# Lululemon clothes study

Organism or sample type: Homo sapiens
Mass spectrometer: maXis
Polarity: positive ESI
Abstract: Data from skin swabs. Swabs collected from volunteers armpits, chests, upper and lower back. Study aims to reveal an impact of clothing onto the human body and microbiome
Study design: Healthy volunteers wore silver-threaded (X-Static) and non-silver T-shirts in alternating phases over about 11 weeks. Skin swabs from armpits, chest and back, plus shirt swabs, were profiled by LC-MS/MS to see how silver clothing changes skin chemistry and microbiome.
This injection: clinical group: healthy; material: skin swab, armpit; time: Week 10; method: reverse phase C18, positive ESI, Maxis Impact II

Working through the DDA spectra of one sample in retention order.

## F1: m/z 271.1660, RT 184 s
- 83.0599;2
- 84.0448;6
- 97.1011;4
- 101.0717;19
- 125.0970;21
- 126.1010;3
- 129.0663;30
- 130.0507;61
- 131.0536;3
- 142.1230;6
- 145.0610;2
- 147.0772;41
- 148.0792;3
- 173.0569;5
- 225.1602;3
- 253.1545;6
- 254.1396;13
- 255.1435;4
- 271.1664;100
[M+H]+ of FA 8:1 amide of glutamine, C13H22N2O4; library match, given at the level the spectrum supports. Class: N-acyl amide.
Annotated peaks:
- 83.0599 = C4H7N2+
- 84.0448 = C4H6NO+
- 97.1011 = C7H13+
- 101.0717 = C4H9N2O+
- 125.0970 = C8H13O+
- 129.0663 = C5H9N2O2+
- 130.0507 = C5H8NO3+
- 142.1230 = C8H16NO+
- 147.0772 = C5H11N2O3+
- 225.1602 = C12H21N2O2+ (CH2O2 lost)
- 253.1545 = C13H21N2O3+ (H2O lost)
- 254.1396 = C13H20NO4+ (NH3 lost)
- 271.1664 = C13H23N2O4+ (precursor)

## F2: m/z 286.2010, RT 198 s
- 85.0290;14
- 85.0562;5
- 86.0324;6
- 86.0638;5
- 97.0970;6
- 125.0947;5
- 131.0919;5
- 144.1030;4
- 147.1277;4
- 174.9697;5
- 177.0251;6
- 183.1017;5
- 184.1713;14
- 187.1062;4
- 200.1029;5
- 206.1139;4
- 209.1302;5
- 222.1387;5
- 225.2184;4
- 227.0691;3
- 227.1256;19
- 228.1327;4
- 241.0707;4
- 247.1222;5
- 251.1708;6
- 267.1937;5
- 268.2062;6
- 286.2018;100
[M+H]+ of CAR 8:1, C15H27NO4 (rule-based lipid annotation). Double-bond position and branching are not determined.
Annotated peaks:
- 85.0290 = C4H5O2+
- 125.0947 = C8H13O+
- 144.1030 = C7H14NO2+
- 183.1017 = C10H15O3+
- 184.1713 = C11H22NO+
- 227.1256 = C12H19O4+ (C3H9N lost)
- 286.2018 = C15H28NO4+ (precursor)

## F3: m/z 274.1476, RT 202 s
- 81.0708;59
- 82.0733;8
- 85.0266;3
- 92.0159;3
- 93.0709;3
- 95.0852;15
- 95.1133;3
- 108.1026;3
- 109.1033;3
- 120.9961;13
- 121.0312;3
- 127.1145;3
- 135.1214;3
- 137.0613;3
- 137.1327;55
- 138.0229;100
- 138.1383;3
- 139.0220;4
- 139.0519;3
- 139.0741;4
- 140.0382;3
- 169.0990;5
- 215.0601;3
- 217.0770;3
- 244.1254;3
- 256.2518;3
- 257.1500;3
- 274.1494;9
Likely formula C13H23NO3S ([M+H]+, ion C13H24NO3S+). Likely class: Prenol lipids.
Possible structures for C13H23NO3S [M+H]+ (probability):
- CC1(C)C2CCC1(C)C(NC(=O)CS(C)(=O)=O)C2 (in silico): 0.14
- not listed: 0.86
Annotated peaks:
- 81.0708 = C6H9+
- 95.0852 = C7H11+
- 120.9961 = C3H5O3S+
- 137.1327 = C10H17+
- 138.0229 = C3H8NO3S+
- 139.0220 = C7H7OS+
- 274.1494 = C13H24NO3S+ (precursor)

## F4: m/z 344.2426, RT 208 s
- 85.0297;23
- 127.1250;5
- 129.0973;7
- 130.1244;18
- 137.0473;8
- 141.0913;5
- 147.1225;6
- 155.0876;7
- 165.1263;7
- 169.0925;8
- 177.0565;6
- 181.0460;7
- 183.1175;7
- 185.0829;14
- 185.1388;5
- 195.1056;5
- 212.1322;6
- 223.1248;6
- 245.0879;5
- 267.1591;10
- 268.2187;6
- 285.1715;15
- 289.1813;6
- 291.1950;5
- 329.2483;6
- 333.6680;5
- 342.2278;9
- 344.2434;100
Lipid: CAR 11:1;O (C18H33NO5, [M+H]+).
Annotated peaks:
- 85.0297 = C4H5O2+
- 130.1244 = C7H16NO+
- 141.0913 = C8H13O2+
- 165.1263 = C11H17O+
- 177.0565 = C10H9O3+
- 183.1175 = C14H15+
- 267.1591 = C15H23O4+ (C3H11NO lost)
- 285.1715 = C15H25O5+ (C3H9N lost)
- 291.1950 = C18H27O3+ (2 H2O + NH3 lost)
- 344.2434 = C18H34NO5+ (precursor)

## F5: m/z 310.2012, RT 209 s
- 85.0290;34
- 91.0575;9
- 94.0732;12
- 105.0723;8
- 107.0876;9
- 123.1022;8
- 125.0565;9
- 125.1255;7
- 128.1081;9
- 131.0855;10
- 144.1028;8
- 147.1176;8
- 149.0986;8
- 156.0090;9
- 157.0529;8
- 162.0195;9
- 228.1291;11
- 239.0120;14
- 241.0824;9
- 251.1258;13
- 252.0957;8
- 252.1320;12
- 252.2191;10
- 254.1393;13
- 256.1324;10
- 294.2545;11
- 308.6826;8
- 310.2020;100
Lipid: CAR 10:3 (C17H27NO4, [M+H]+).
Annotated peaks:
- 85.0290 = C4H5O2+
- 128.1081 = C7H14NO+
- 131.0855 = C10H11+
- 144.1028 = C7H14NO2+
- 147.1176 = C11H15+
- 251.1258 = C14H19O4+ (C3H9N lost)
- 254.1393 = C13H20NO4+ (C4H8 lost)
- 310.2020 = C17H28NO4+ (precursor)

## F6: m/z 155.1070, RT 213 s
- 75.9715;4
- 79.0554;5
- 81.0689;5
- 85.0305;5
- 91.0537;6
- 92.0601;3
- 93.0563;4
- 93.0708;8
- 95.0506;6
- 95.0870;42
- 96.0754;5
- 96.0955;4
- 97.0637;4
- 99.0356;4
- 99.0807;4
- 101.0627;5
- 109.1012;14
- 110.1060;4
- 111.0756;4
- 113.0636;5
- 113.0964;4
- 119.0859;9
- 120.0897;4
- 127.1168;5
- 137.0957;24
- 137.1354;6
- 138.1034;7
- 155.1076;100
Likely formula C9H14O2 ([M+H]+, ion C9H15O2+). Likely class: Lactones.
Possible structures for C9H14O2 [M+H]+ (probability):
- Octahydrocoumarin, trans-(-)-, O=C1CCC2CCCCC2O1: 0.33
- 5-pent-1-enyloxolan-2-one, CCCC=CC1CCC(=O)O1: 0.18
- 5-(3-methylbut-1-enyl)oxolan-2-one, CC(C)C=CC1CCC(=O)O1: 0.05
- 5-(2,2-dimethylcyclopropyl)oxolan-2-one, CC1(C)CC1C1CCC(=O)O1: 0.03
- not listed: 0.41
Annotated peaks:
- 79.0554 = C6H7+ (C3H8O2 lost)
- 81.0689 = C6H9+ (C3H6O2 lost)
- 91.0537 = C7H7+ (C2H8O2 lost)
- 93.0708 = C7H9+ (C2H6O2 lost)
- 95.0506 = C6H7O+ (C3H8O lost)
- 95.0870 = C7H11+ (C2H4O2 lost)
- 97.0637 = C6H9O+ (C3H6O lost)
- 99.0807 = C6H11O+ (C3H4O lost)
- 109.1012 = C8H13+ (CH2O2 lost)
- 113.0964 = C7H13O+ (C2H2O lost)
- 119.0859 = C9H11+ (2 H2O lost)
- 137.0957 = C9H13O+ (H2O lost)
- 155.1076 = C9H15O2+ (precursor)

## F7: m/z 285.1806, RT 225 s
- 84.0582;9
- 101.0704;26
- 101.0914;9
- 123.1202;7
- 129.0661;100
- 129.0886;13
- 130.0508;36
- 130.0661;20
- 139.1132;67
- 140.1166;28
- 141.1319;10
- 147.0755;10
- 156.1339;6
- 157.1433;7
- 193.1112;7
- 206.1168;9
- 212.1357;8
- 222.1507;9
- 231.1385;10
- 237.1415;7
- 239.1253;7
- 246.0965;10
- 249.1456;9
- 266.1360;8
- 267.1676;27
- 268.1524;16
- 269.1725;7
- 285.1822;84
Likely formula C14H24N2O4 ([M+H]+, ion C14H25N2O4+).
Annotated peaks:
- 101.0704 = C4H9N2O+
- 129.0661 = C5H9N2O2+
- 130.0508 = C5H8NO3+
- 130.0661 = C9H8N+
- 139.1132 = C9H15O+
- 147.0755 = C5H11N2O3+
- 206.1168 = C12H16NO2+ (C2H9NO2 lost)
- 222.1507 = C13H20NO2+ (CH5NO2 lost)
- 239.1253 = C13H19O4+ (CH6N2 lost)
- 267.1676 = C14H23N2O3+ (H2O lost)
- 268.1524 = C14H22NO4+ (NH3 lost)
- 285.1822 = C14H25N2O4+ (precursor)

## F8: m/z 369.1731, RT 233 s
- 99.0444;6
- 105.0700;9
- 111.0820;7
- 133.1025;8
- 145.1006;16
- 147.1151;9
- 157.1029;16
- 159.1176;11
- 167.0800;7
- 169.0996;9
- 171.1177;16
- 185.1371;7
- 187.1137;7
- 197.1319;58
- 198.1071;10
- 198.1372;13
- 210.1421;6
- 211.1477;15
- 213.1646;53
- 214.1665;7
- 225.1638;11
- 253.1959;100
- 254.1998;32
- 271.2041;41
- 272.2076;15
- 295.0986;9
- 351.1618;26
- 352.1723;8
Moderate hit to dehydroepiandrosterone sulfate, CC12CCC3C(CC=C4CC(OS(=O)(=O)O)CCC43C)C1CCC2=O; C19H28O5S as [M+H]+. The formula is firmer than the structure.
Annotated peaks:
- 105.0700 = C8H9+
- 133.1025 = C10H13+
- 145.1006 = C11H13+
- 147.1151 = C11H15+
- 159.1176 = C12H15+
- 169.0996 = C13H13+
- 171.1177 = C13H15+
- 185.1371 = C11H21S+
- 197.1319 = C15H17+
- 211.1477 = C16H19+
- 213.1646 = C16H21+
- 225.1638 = C17H21+
- 253.1959 = C16H29S+
- 271.2041 = C19H27O+ (H2O4S lost)
- 295.0986 = C15H19O4S+ (C4H10O lost)
- 351.1618 = C19H27O4S+ (H2O lost)

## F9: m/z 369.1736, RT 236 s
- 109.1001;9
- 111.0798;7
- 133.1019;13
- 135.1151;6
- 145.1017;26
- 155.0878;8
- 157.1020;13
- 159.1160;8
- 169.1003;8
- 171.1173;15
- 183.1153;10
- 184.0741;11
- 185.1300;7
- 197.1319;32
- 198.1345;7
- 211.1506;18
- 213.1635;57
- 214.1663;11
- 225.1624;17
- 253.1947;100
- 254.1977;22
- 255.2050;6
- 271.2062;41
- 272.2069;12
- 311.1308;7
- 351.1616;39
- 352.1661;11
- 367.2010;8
Formula C19H28O5S, ion [M+H]+. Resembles dehydroepiandrosterone sulfate (CC12CCC3C(CC=C4CC(OS(=O)(=O)O)CCC43C)C1CCC2=O) but not peak for peak; possibly an isomer. Compound class: Lipids and lipid-like molecules / Steroids and steroid derivatives.
Annotated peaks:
- 109.1001 = C8H13+
- 133.1019 = C10H13+
- 145.1017 = C11H13+
- 155.0878 = C9H15S+
- 157.1020 = C12H13+
- 159.1160 = C12H15+
- 169.1003 = C13H13+
- 171.1173 = C13H15+
- 183.1153 = C14H15+
- 197.1319 = C15H17+
- 213.1635 = C16H21+
- 225.1624 = C17H21+
- 271.2062 = C19H27O+ (H2O4S lost)
- 311.1308 = C16H23O4S+ (C3H6O lost)
- 351.1616 = C19H27O4S+ (H2O lost)

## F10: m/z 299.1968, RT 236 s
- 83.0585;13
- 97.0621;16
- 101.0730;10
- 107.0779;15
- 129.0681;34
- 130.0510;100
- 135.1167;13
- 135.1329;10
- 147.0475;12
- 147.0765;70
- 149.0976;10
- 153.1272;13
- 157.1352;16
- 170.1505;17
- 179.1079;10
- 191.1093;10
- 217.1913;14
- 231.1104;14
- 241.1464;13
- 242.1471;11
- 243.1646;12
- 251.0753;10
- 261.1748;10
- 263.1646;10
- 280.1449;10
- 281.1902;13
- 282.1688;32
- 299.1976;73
Likely formula C15H26N2O4 ([M+H]+, ion C15H27N2O4+). Likely class: Carboxylic acids and derivatives.
Annotated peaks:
- 129.0681 = C10H9+
- 130.0510 = C5H8NO3+
- 135.1167 = C10H15+
- 147.0765 = C5H11N2O3+
- 149.0976 = C10H13O+
- 153.1272 = C10H17O+
- 157.1352 = C8H17N2O+
- 179.1079 = C11H15O2+
- 217.1913 = C11H25N2O2+ (C4H2O2 lost)
- 241.1464 = C13H21O4+ (C2H6N2 lost)
- 282.1688 = C15H24NO4+ (NH3 lost)
- 299.1976 = C15H27N2O4+ (precursor)

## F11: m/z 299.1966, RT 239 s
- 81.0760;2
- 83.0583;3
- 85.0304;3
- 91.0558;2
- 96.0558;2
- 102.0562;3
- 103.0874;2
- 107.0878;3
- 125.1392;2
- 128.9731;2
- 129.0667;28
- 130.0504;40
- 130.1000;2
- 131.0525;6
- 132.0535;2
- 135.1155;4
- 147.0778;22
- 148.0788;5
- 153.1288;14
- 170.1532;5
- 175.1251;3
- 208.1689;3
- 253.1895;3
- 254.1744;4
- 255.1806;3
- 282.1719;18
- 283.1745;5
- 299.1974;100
The ion is C15H27N2O4+. Likely class: Carboxylic acids and derivatives.
Annotated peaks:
- 91.0558 = C7H7+
- 102.0562 = C4H8NO2+
- 103.0874 = C4H11N2O+
- 129.0667 = C5H9N2O2+
- 130.0504 = C5H8NO3+
- 135.1155 = C10H15+
- 147.0778 = C5H11N2O3+
- 153.1288 = C10H17O+
- 170.1532 = C10H20NO+
- 208.1689 = C13H22NO+ (C2H5NO3 lost)
- 253.1895 = C14H25N2O2+ (CH2O2 lost)
- 254.1744 = C14H24NO3+ (CH3NO lost)
- 282.1719 = C15H24NO4+ (NH3 lost)
- 299.1974 = C15H27N2O4+ (precursor)

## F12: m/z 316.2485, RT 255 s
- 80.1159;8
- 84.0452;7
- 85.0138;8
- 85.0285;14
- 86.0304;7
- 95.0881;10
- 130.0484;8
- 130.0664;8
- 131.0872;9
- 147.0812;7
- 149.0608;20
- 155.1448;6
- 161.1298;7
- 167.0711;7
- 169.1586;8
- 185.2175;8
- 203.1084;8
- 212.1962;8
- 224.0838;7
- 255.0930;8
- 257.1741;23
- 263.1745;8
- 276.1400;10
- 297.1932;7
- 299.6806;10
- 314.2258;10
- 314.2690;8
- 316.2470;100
[M+H]+ of CAR 10:0, C17H33NO4 (rule-based lipid annotation).
Annotated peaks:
- 84.0452 = C4H6NO+
- 85.0285 = C4H5O2+
- 130.0484 = C5H8NO3+
- 130.0664 = C9H8N+
- 131.0872 = C10H11+
- 147.0812 = C10H11O+
- 149.0608 = C9H9O2+
- 155.1448 = C10H19O+
- 167.0711 = C9H11O3+
- 169.1586 = C11H21O+
- 257.1741 = C14H25O4+ (C3H9N lost)
- 316.2470 = C17H34NO4+ (precursor)

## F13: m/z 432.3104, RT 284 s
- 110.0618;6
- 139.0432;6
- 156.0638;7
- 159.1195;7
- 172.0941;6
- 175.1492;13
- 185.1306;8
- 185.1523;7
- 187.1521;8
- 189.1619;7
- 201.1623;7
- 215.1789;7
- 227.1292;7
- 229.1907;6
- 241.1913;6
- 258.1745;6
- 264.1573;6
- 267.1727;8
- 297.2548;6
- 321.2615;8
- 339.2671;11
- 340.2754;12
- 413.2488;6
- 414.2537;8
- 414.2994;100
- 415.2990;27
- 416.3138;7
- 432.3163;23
The ion is C26H42NO4+. Possibly formed in the source.
Annotated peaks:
- 110.0618 = C6H8NO+
- 156.0638 = C7H10NO3+
- 175.1492 = C13H19+
- 185.1306 = C14H17+
- 185.1523 = C11H21O2+
- 189.1619 = C14H21+
- 201.1623 = C15H21+
- 215.1789 = C16H23+
- 227.1292 = C12H19O4+
- 264.1573 = C15H22NO3+
- 297.2548 = C22H33+
- 321.2615 = C24H33+
- 339.2671 = C24H35O+ (C2H7NO3 lost)
- 414.2994 = C26H40NO3+ (H2O lost)

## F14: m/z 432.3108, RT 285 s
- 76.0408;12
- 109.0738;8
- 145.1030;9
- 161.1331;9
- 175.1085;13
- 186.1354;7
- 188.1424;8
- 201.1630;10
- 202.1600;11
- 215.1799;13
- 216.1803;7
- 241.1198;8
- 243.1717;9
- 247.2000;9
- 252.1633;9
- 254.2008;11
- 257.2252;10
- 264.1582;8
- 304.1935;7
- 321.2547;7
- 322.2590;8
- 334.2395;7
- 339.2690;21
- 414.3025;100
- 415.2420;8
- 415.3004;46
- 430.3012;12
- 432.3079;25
The ion is C26H42NO4+. Possibly formed in the source.
Annotated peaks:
- 76.0408 = C2H6NO2+
- 145.1030 = C11H13+
- 161.1331 = C12H17+
- 188.1424 = C13H18N+
- 201.1630 = C15H21+
- 202.1600 = C14H20N+
- 215.1799 = C16H23+
- 243.1717 = C17H23O+
- 257.2252 = C19H29+
- 264.1582 = C15H22NO3+
- 304.1935 = C18H26NO3+
- 321.2547 = C24H33+
- 334.2395 = C20H32NO3+ (C6H10O lost)
- 339.2690 = C24H35O+ (C2H7NO3 lost)
- 414.3025 = C26H40NO3+ (H2O lost)

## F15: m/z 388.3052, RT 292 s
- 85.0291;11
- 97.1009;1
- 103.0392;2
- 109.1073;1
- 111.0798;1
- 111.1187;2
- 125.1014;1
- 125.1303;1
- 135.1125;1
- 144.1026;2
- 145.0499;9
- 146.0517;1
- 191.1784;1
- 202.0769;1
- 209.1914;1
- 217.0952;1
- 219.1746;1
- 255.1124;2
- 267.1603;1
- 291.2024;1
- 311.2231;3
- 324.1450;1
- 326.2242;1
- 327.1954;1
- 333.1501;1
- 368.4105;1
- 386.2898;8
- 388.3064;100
Fragments are those of a acylcarnitine. Mass fits CAR 14:0;O, C21H41NO5, as [M+H]+.
Annotated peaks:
- 85.0291 = C4H5O2+
- 97.1009 = C7H13+
- 103.0392 = C4H7O3+
- 111.0798 = C7H11O+
- 111.1187 = C8H15+
- 144.1026 = C7H14NO2+
- 145.0499 = C6H9O4+
- 191.1784 = C14H23+
- 209.1914 = C14H25O+
- 311.2231 = C18H31O4+ (C3H11NO lost)
- 388.3064 = C21H42NO5+ (precursor)

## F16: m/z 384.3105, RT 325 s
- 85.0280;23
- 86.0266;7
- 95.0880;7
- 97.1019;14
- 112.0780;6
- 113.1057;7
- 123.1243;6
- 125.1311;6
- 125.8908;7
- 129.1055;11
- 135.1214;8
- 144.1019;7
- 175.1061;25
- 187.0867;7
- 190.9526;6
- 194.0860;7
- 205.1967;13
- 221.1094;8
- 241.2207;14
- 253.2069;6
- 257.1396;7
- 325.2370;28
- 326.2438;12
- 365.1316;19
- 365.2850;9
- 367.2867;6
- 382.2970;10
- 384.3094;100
acylcarnitine; CAR 15:1; C22H41NO4; [M+H]+.
Annotated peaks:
- 85.0280 = C4H5O2+
- 97.1019 = C7H13+
- 125.1311 = C9H17+
- 144.1019 = C7H14NO2+
- 205.1967 = C15H25+
- 325.2370 = C19H33O4+ (C3H9N lost)
- 367.2867 = C22H39O4+ (NH3 lost)
- 384.3094 = C22H42NO4+ (precursor)

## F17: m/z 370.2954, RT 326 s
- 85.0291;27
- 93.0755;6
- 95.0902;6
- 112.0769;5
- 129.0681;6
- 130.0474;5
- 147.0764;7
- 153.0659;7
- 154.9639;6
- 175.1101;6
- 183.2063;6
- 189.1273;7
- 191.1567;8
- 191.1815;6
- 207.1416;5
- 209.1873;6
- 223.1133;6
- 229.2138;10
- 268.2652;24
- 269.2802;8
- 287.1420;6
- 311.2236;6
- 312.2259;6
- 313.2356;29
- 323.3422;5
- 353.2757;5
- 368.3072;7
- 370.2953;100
[M+H]+ of CAR 14:1, C21H39NO4 (rule-based lipid annotation).
Annotated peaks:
- 85.0291 = C4H5O2+
- 112.0769 = C6H10NO+
- 129.0681 = C10H9+
- 175.1101 = C12H15O+
- 189.1273 = C13H17O+
- 191.1815 = C14H23+
- 229.2138 = C14H29O2+
- 268.2652 = C17H34NO+
- 311.2236 = C18H31O4+ (C3H9N lost)
- 313.2356 = C18H33O4+ (C3H7N lost)
- 370.2953 = C21H40NO4+ (precursor)

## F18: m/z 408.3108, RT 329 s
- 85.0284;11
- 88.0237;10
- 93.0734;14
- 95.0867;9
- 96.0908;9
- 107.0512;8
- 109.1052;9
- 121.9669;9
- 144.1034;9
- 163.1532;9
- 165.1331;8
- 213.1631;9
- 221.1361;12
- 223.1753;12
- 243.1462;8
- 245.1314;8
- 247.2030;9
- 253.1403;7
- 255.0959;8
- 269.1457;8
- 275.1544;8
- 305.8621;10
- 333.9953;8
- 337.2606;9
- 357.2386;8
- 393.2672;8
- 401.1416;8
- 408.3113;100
[M+H]+ of CAR 17:3, C24H41NO4 (rule-based lipid annotation).
Annotated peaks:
- 85.0284 = C4H5O2+
- 95.0867 = C7H11+
- 144.1034 = C7H14NO2+
- 213.1631 = C16H21+
- 247.2030 = C17H27O+
- 408.3113 = C24H42NO4+ (precursor)

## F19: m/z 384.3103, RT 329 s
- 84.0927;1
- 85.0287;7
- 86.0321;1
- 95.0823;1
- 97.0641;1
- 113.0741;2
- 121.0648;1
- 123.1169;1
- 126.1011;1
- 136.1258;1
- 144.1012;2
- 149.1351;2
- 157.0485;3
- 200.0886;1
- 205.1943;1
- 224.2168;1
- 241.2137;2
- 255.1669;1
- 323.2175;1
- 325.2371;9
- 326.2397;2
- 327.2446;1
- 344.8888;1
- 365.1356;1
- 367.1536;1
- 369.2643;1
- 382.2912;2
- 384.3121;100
[M+H]+ of CAR 15:1, C22H41NO4 (rule-based lipid annotation).
Annotated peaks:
- 85.0287 = C4H5O2+
- 97.0641 = C6H9O+
- 121.0648 = C8H9O+
- 123.1169 = C9H15+
- 144.1012 = C7H14NO2+
- 157.0485 = C7H9O4+
- 205.1943 = C15H25+
- 241.2137 = C15H29O2+
- 325.2371 = C19H33O4+ (C3H9N lost)
- 384.3121 = C22H42NO4+ (precursor)

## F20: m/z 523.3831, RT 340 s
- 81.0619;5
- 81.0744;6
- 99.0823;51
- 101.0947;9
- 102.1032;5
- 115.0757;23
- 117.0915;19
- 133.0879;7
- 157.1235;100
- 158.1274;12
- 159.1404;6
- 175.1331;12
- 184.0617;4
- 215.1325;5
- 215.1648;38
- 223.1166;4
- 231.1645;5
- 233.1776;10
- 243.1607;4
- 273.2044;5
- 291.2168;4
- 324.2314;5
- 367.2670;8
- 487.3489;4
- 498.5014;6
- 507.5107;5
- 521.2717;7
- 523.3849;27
Likely formula C27H54O9 ([M+H]+, ion C27H55O9+). Likely class: Organooxygen compounds.
Possible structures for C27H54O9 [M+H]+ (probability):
- C=CCOCC(C)OCC(C)OCC(C)OCC(C)OCC(C)OCC(C)OCC(C)OCC(C)O (in silico): 0.14
- C=CCOC(C)COC(C)COC(C)COC(C)COC(C)COC(C)COC(C)COC(C)CO (in silico): 0.04
- not listed: 0.82
Annotated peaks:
- 99.0823 = C6H11O+
- 101.0947 = C6H13O+
- 115.0757 = C6H11O2+
- 117.0915 = C6H13O2+
- 133.0879 = C6H13O3+
- 157.1235 = C9H17O2+
- 175.1331 = C9H19O3+
- 215.1648 = C12H23O3+
- 223.1166 = C9H19O6+
- 233.1776 = C12H25O4+
- 243.1607 = C13H23O4+
- 273.2044 = C15H29O4+
- 291.2168 = C15H31O5+
- 367.2670 = C18H39O7+
- 523.3849 = C27H55O9+ (precursor)

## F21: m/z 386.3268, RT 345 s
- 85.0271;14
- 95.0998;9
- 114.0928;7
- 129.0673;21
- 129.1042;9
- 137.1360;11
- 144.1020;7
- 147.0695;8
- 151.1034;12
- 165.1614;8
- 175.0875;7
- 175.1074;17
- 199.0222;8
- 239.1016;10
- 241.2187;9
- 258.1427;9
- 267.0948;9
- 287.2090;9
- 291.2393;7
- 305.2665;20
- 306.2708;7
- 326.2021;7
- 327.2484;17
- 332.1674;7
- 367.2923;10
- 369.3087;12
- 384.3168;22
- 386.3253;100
Level 3: CAR 15:0 | C22H43NO4 | [M+H]+.
Annotated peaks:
- 85.0271 = C4H5O2+
- 114.0928 = C6H12NO+
- 144.1020 = C7H14NO2+
- 241.2187 = C15H29O2+
- 305.2665 = C17H37O4+ (C5H7N lost)
- 386.3253 = C22H44NO4+ (precursor)

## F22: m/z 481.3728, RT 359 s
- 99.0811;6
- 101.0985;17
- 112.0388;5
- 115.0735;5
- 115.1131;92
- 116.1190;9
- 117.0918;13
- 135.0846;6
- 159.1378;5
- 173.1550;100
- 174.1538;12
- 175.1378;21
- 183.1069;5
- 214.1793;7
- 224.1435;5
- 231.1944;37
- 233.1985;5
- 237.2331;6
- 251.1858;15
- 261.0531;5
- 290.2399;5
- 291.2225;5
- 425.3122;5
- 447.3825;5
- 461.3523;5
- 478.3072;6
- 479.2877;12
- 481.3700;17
Likely formula C25H52O8 ([M+H]+, ion C25H53O8+).
Possible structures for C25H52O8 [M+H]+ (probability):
- CCCCOCC(C)OCC(C)OCC(C)OCC(C)OCC(C)OCC(C)OCC(C)O: 0.15
- CC(C)COC(C)COC(C)COC(C)COC(C)COC(C)COC(C)COC(C)CO: 0.15
- CCCCOC(C)COC(C)COC(C)COC(C)COC(C)COC(C)COC(C)CO: 0.06
- CCC(C)OCC(C)OCC(C)OCC(C)OCC(C)OCC(C)OCC(C)OCC(C)O: 0.04
- not listed: 0.60
Annotated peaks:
- 99.0811 = C6H11O+
- 115.1131 = C7H15O+
- 117.0918 = C6H13O2+
- 159.1378 = C9H19O2+
- 173.1550 = C10H21O2+
- 231.1944 = C13H27O3+
- 251.1858 = C12H27O5+
- 425.3122 = C21H45O8+ (C4H8 lost)
- 481.3700 = C25H53O8+ (precursor)

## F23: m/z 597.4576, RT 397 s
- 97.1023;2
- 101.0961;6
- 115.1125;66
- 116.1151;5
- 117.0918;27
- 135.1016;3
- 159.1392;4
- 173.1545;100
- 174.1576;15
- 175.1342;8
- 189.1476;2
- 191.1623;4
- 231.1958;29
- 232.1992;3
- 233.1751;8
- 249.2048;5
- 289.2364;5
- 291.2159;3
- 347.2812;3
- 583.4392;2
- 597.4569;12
The ion is C31H65O10+. Likely class: Organooxygen compounds.
Annotated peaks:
- 101.0961 = C6H13O+
- 115.1125 = C7H15O+
- 117.0918 = C6H13O2+
- 159.1392 = C9H19O2+
- 173.1545 = C10H21O2+
- 175.1342 = C9H19O3+
- 191.1623 = C10H23O3+
- 231.1958 = C13H27O3+
- 233.1751 = C12H25O4+
- 249.2048 = C13H29O4+
- 289.2364 = C16H33O4+
- 597.4569 = C31H65O10+ (precursor)
